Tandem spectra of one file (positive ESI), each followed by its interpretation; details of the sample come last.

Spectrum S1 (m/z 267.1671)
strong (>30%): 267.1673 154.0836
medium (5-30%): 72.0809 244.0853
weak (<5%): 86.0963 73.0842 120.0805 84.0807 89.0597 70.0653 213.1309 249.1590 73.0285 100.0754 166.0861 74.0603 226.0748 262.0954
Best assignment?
Likely formula C12H24N2O3 ([M+Na]+, ion C12H24N2NaO3+). tR 100 s.
Peak formulas, by exact mass: 267.1673: precursor; 166.0861: C9H12NO2+; 154.0836: C6H13NNaO2+; 120.0805: C8H10N+; 100.0754: C5H10NO+; 86.0963: C5H12N+; 84.0807: C5H10N+; 74.0603: C3H8NO+; 73.0285: C3H5O2+; 72.0809: C4H10N+; 70.0653: C4H8N+
Chance of each structure for C12H24N2O3 [M+Na]+: 0.20 Leucylleucine, CC(C)CC(N)C(=O)NC(CC(C)C)C(=O)O; 0.09 Isoleucylisoleucine, CCC(C)C(N)C(=O)NC(C(=O)O)C(C)CC; 0.07 H-Ile-Leu-OH, CCC(C)C(N)C(=O)NC(CC(C)C)C(=O)O; 0.05 H-Leu-Ile-OH, CCC(C)C(NC(=O)C(N)CC(C)C)C(=O)O; 0.59 other

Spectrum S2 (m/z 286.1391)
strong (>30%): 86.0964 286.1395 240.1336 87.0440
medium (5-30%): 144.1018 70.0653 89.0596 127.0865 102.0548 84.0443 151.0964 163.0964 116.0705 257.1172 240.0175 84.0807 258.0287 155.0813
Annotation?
Likely formula C12H19N3O5 ([M+H]+, ion C12H20N3O5+). tR 67 s.
Peak formulas, by exact mass: 286.1395: precursor; 240.1336: C11H18N3O3+ loss of CH2O2; 163.0964: C7H15O4+; 155.0813: C7H11N2O2+; 151.0964: C6H15O4+; 144.1018: C7H14NO2+; 127.0865: C6H11N2O+; 116.0705: C5H10NO2+; 102.0548: C4H8NO2+; 89.0596: C4H9O2+; 87.0440: C4H7O2+; 86.0964: C5H12N+; 84.0807: C5H10N+; 84.0443: C4H6NO+; 70.0653: C4H8N+
Chance of each structure for C12H19N3O5 [M+H]+: 0.12 Glycyl-prolyl-hydroxyproline, NCC(=O)N1CCCC1C(=O)N1CC(O)CC1C(=O)O; 0.88 other

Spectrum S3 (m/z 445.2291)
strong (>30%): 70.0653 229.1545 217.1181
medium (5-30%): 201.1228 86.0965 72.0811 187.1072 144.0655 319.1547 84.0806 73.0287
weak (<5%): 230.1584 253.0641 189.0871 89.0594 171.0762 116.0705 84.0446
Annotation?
Likely formula C19H32N4O8 ([M+H]+, ion C19H33N4O8+). tR 97 s.
Peak formulas, by exact mass: 229.1545: C11H21N2O3+; 217.1181: C9H17N2O4+; 201.1228: C9H17N2O3+; 187.1072: C8H15N2O3+; 144.0655: C6H10NO3+; 86.0965: C5H12N+; 84.0806: C5H10N+; 73.0287: C3H5O2+; 72.0811: C4H10N+; 70.0653: C4H8N+

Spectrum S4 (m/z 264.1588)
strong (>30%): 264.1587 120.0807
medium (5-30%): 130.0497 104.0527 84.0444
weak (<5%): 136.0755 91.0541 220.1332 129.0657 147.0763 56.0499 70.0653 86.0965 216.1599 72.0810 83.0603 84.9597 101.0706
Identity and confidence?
The ion is C15H22NO3+. tR 88 s.
Peak formulas, by exact mass: 264.1587: precursor; 220.1332: C13H18NO2+ loss of C2H4O; 136.0755: C8H10NO+; 130.0497: C5H8NO3+; 120.0807: C8H10N+; 91.0541: C7H7+; 86.0965: C5H12N+; 84.0444: C4H6NO+; 72.0810: C4H10N+; 70.0653: C4H8N+; 56.0499: C3H6N+

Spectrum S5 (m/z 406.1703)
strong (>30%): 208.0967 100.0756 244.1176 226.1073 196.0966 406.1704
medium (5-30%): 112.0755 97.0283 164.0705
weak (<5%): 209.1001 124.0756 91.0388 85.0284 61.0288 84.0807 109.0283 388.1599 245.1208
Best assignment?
The ion is C17H28NO10+. tR 29 s.
Peak formulas, by exact mass: 406.1704: precursor; 244.1176: C11H18NO5+; 226.1073: C11H16NO4+; 208.0967: C11H14NO3+; 196.0966: C10H14NO3+; 164.0705: C9H10NO2+; 124.0756: C7H10NO+; 112.0755: C6H10NO+; 100.0756: C5H10NO+; 97.0283: C5H5O2+; 91.0388: C3H7O3+; 85.0284: C4H5O2+; 61.0288: C2H5O2+

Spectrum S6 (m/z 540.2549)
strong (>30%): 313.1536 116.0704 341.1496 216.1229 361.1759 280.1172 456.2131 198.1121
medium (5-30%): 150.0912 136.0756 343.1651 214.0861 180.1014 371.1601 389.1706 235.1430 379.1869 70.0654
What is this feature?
Likely formula C25H37N3O10 ([M+H]+, ion C25H38N3O10+). tR 95 s.
Peak formulas, by exact mass: 456.2131: C24H30N3O6+ loss of CH8O4; 389.1706: C20H25N2O6+; 379.1869: C19H27N2O6+; 361.1759: C19H25N2O5+; 343.1651: C19H23N2O4+; 313.1536: C18H21N2O3+; 280.1172: C14H18NO5+; 235.1430: C13H19N2O2+; 216.1229: C10H18NO4+; 214.0861: C13H12NO2+; 198.1121: C10H16NO3+; 180.1014: C10H14NO2+; 150.0912: C9H12NO+; 136.0756: C8H10NO+; 116.0704: C5H10NO2+; 70.0654: C4H8N+
Chance of each structure for C25H37N3O10 [M+H]+: 0.11 CC(C)C(NCC(=O)C(O)C(O)C(O)CO)C(=O)NC(Cc1ccc(O)cc1)C(=O)N1CCCC1C(=O)O (in silico); 0.06 CC(C)C(NC(=O)C(Cc1ccc(O)cc1)NCC(=O)C(O)C(O)C(O)CO)C(=O)N1CCCC1C(=O)O (in silico); 0.83 other

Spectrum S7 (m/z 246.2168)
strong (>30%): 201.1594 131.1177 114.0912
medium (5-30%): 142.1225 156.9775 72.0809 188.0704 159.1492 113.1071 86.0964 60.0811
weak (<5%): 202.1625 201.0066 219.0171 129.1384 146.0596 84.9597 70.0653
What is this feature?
The ion is C12H28N3O2+. tR 72 s.
Peak formulas, by exact mass: 201.1594: C10H21N2O2+ loss of C2H7N; 159.1492: C8H19N2O+ loss of C4H9NO; 142.1225: C8H16NO+; 131.1177: C6H15N2O+; 129.1384: C7H17N2+; 114.0912: C6H12NO+; 113.1071: C6H13N2+; 86.0964: C5H12N+; 72.0809: C4H10N+; 60.0811: C3H10N+

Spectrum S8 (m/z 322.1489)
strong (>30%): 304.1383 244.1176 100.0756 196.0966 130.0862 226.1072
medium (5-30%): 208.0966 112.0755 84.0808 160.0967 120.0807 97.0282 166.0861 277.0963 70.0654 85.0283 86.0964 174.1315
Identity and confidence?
Likely formula C13H23NO8 ([M+H]+, ion C13H24NO8+). tR 33 s.
Peak formulas, by exact mass: 304.1383: C13H22NO7+ loss of H2O; 244.1176: C11H18NO5+ loss of C2H6O3; 226.1072: C11H16NO4+ loss of C2H8O4; 208.0966: C11H14NO3+; 196.0966: C10H14NO3+; 166.0861: C9H12NO2+; 160.0967: C7H14NO3+; 130.0862: C6H12NO2+; 120.0807: C8H10N+; 112.0755: C6H10NO+; 100.0756: C5H10NO+; 97.0282: C5H5O2+; 86.0964: C5H12N+; 85.0283: C4H5O2+; 84.0808: C5H10N+; 70.0654: C4H8N+

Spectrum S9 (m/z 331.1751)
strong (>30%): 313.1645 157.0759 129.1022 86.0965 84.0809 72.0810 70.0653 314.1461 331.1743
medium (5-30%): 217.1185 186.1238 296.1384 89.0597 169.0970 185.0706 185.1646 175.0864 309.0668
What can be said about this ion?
Likely formula C17H22N4O3 ([M+H]+, ion C17H23N4O3+). tR 53 s.
Peak formulas, by exact mass: 331.1743: precursor; 313.1645: C17H21N4O2+ loss of H2O; 296.1384: C17H18N3O2+ loss of H2O + NH3; 186.1238: C8H16N3O2+; 185.0706: C11H9N2O+; 175.0864: C10H11N2O+; 169.0970: C8H13N2O2+; 157.0759: C10H9N2+; 129.1022: C6H13N2O+; 86.0965: C5H12N+; 84.0809: C5H10N+; 72.0810: C4H10N+; 70.0653: C4H8N+
Chance of each structure for C17H22N4O3 [M+H]+: 0.12 NCCCCC1NC(=O)C2CC3(O)c4ccccc4NC3N2C1=O (in silico); 0.88 other

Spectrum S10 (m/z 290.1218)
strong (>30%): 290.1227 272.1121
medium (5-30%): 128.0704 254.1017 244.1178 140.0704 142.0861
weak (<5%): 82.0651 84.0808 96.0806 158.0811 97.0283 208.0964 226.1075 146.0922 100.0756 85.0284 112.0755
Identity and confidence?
The ion is C12H20NO7+. tR 22 s.
Peak formulas, by exact mass: 290.1227: precursor; 272.1121: C12H18NO6+ loss of H2O; 254.1017: C12H16NO5+ loss of 2 H2O; 244.1178: C11H18NO5+ loss of CH2O2; 226.1075: C11H16NO4+ loss of CH2O2 + H2O; 208.0964: C11H14NO3+ loss of CH6O4; 158.0811: C7H12NO3+; 142.0861: C7H12NO2+; 140.0704: C7H10NO2+; 128.0704: C6H10NO2+; 112.0755: C6H10NO+; 100.0756: C5H10NO+; 97.0283: C5H5O2+; 96.0806: C6H10N+; 85.0284: C4H5O2+; 84.0808: C5H10N+; 82.0651: C5H8N+

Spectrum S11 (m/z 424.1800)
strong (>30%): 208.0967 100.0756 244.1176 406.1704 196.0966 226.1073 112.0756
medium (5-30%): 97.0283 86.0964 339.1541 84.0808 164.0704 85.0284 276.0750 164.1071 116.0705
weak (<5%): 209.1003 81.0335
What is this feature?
The ion is C17H30NO11+. Class: Organooxygen compounds. tR 29 s.
Peak formulas, by exact mass: 406.1704: C17H28NO10+ loss of H2O; 244.1176: C11H18NO5+; 226.1073: C11H16NO4+; 208.0967: C11H14NO3+; 196.0966: C10H14NO3+; 164.1071: C10H14NO+; 164.0704: C9H10NO2+; 116.0705: C5H10NO2+; 112.0756: C6H10NO+; 100.0756: C5H10NO+; 97.0283: C5H5O2+; 86.0964: C5H12N+; 85.0284: C4H5O2+; 84.0808: C5H10N+; 81.0335: C5H5O+

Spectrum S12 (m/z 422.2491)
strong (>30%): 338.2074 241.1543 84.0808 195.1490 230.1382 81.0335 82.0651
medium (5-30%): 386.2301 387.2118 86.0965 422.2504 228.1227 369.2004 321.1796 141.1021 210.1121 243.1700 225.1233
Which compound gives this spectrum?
Likely formula C18H35N3O8 ([M+H]+, ion C18H36N3O8+). tR 63 s.
Peak formulas, by exact mass: 422.2504: precursor; 387.2118: C18H31N2O7+ loss of H2O + NH3; 369.2004: C18H29N2O6+ loss of 2 H2O + NH3; 338.2074: C17H28N3O4+ loss of CH8O4; 321.1796: C17H25N2O4+; 243.1700: C12H23N2O3+; 241.1543: C12H21N2O3+; 230.1382: C11H20NO4+; 228.1227: C11H18NO4+; 225.1233: C11H17N2O3+; 210.1121: C11H16NO3+; 195.1490: C11H19N2O+; 141.1021: C7H13N2O+; 86.0965: C5H12N+; 84.0808: C5H10N+; 82.0651: C5H8N+; 81.0335: C5H5O+

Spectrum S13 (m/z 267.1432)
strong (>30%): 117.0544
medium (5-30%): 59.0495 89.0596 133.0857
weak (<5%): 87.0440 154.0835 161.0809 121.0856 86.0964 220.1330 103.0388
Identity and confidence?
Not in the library, but it fragments like 2,5,8,11,14-Pentaoxahexadecan-16-ol (COCCOCCOCCOCCOCCO) offset by +13.9793 = +O -H2. (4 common, 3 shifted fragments) That gives C11H22O7 ([M+H]+). The link is tentative. tR 117 s.
Peak formulas, by exact mass: 161.0809: C7H13O4+; 117.0544: C5H9O3+; 103.0388: C4H7O3+; 89.0596: C4H9O2+; 87.0440: C4H7O2+; 59.0495: C3H7O+

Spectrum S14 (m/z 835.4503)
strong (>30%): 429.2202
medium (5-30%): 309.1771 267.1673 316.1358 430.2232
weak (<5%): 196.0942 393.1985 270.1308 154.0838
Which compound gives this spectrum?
Unknown. tR 133 s.

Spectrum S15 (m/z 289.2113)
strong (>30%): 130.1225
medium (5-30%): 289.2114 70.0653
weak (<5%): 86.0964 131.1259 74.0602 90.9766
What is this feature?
Likely formula C14H28N2O4 ([M+H]+, ion C14H29N2O4+). tR 138 s.
Peak formulas, by exact mass: 289.2114: precursor; 130.1225: C7H16NO+; 70.0653: C4H8N+

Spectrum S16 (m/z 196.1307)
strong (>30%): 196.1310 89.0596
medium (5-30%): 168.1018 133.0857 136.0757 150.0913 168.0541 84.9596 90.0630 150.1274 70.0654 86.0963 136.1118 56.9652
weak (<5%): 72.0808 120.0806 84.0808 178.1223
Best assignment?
Likely formula C9H19NO2 ([M+Na]+, ion C9H19NNaO2+). This ion alone may not settle the call. tR 97 s.
Peak formulas, by exact mass: 196.1310: precursor; 136.1118: C9H14N+ loss of H5NaO2; 86.0963: C5H12N+; 84.0808: C5H10N+; 72.0808: C4H10N+; 70.0654: C4H8N+

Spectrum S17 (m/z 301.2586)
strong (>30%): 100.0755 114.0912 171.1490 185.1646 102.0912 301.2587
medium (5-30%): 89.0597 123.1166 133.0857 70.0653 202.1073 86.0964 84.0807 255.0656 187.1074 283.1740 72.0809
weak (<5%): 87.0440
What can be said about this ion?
Likely formula C15H32N4O2 ([M+H]+, ion C15H33N4O2+). tR 35 s.
Peak formulas, by exact mass: 301.2587: precursor; 185.1646: C10H21N2O+; 171.1490: C9H19N2O+; 123.1166: C9H15+; 114.0912: C6H12NO+; 102.0912: C5H12NO+; 100.0755: C5H10NO+; 87.0440: C4H7O2+; 86.0964: C5H12N+; 84.0807: C5H10N+; 72.0809: C4H10N+; 70.0653: C4H8N+

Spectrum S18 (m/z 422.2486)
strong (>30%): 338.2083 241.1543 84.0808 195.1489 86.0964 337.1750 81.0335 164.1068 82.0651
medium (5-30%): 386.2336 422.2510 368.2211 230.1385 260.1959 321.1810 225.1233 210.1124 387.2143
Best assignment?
Likely formula C18H35N3O8 ([M+H]+, ion C18H36N3O8+). Class: Carboxylic acids and derivatives. tR 30 s.
Peak formulas, by exact mass: 422.2510: precursor; 338.2083: C17H28N3O4+ loss of CH8O4; 337.1750: C17H25N2O5+ loss of CH11NO3; 321.1810: C17H25N2O4+; 260.1959: C12H26N3O3+; 241.1543: C12H21N2O3+; 230.1385: C11H20NO4+; 225.1233: C11H17N2O3+; 210.1124: C11H16NO3+; 195.1489: C11H19N2O+; 164.1068: C10H14NO+; 86.0964: C5H12N+; 84.0808: C5H10N+; 82.0651: C5H8N+; 81.0335: C5H5O+

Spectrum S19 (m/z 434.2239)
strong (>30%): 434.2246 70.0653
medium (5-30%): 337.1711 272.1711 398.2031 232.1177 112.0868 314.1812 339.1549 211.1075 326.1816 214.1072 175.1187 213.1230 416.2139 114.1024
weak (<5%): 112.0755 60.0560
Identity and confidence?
Likely formula C17H31N5O8 ([M+H]+, ion C17H32N5O8+). tR 21 s.
Peak formulas, by exact mass: 434.2246: precursor; 416.2139: C17H30N5O7+ loss of H2O; 398.2031: C17H28N5O6+ loss of 2 H2O; 339.1549: C16H23N2O6+ loss of CH9N3O2; 337.1711: C12H25N4O7+ loss of C5H7NO; 272.1711: C11H22N5O3+; 232.1177: C10H18NO5+; 214.1072: C10H16NO4+; 213.1230: C10H17N2O3+; 211.1075: C10H15N2O3+; 175.1187: C6H15N4O2+; 114.1024: C5H12N3+; 112.0868: C5H10N3+; 112.0755: C6H10NO+; 70.0653: C4H8N+

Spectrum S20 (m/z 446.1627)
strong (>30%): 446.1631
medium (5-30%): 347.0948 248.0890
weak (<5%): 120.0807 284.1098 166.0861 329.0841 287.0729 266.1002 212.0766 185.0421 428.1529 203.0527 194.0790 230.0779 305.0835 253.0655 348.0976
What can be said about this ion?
Likely formula C17H29NO11 ([M+Na]+, ion C17H29NNaO11+). Class: Organooxygen compounds. tR 27 s.
Peak formulas, by exact mass: 446.1631: precursor; 428.1529: C17H27NNaO10+ loss of H2O; 347.0948: C12H20NaO10+ loss of C5H9NO; 329.0841: C12H18NaO9+; 305.0835: C10H18NaO9+; 287.0729: C10H16NaO8+; 284.1098: C11H19NNaO6+; 266.1002: C11H17NNaO5+; 248.0890: C11H15NNaO4+; 212.0766: C6H14NO7+; 203.0527: C6H12NaO6+; 194.0790: C8H13NNaO3+; 185.0421: C6H10NaO5+; 166.0861: C9H12NO2+; 120.0807: C8H10N+

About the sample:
Organism or sample type: Homo sapiens
Instrument: Q Exactive
Study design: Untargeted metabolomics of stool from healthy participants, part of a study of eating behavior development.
Method: C18 RP-UHPLC, Q Exactive, positive mode
Clinical group: healthy
Extract: ethanol-water (9:1)
Material: stool
Dataset: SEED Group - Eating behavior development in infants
